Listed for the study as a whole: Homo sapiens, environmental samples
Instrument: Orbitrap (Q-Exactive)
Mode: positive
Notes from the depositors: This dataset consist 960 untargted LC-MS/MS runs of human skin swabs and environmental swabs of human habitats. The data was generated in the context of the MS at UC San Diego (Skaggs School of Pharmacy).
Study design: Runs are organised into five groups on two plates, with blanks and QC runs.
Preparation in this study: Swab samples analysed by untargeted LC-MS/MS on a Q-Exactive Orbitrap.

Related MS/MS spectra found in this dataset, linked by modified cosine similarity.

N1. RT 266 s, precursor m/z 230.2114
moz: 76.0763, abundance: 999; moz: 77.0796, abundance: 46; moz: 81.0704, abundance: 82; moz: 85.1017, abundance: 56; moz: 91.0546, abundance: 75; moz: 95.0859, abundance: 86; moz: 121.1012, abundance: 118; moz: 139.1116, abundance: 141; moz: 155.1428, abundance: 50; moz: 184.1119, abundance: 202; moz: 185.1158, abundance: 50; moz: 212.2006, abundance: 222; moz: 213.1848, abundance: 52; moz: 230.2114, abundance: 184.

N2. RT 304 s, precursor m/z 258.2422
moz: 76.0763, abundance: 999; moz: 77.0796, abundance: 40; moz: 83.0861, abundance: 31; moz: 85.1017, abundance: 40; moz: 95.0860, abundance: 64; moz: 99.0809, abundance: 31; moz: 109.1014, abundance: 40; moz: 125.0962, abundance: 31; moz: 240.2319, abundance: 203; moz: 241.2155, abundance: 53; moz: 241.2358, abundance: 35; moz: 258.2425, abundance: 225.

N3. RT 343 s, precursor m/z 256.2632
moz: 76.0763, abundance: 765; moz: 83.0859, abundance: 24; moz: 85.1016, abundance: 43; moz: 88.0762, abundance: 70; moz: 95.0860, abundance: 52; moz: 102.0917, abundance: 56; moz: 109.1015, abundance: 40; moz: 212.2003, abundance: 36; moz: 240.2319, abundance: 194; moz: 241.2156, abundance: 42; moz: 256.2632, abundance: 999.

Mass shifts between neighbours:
N2 vs N3: delta m/z 1.9790, +O -CH2
N2 vs N1: delta m/z 28.0308, +C2H4

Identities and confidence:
N2: The precursor loses H2O (water) to 240.2319. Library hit: Lauric isopropanolamide; C15H31NO2; [M+H]+; CCCCCCCCCCCC(=O)NCC(C)O. Branching and double-bond position are not determined by this spectrum. (Lipids and lipid-like molecules > Fatty Acyls)
N3: Ion C16H34NO+, likely [M+H]+ of C16H33NO; structure open.
N1: Ion C13H28NO2+, likely [M+H]+ of C13H27NO2; structure open. Class: Fatty Acyls.
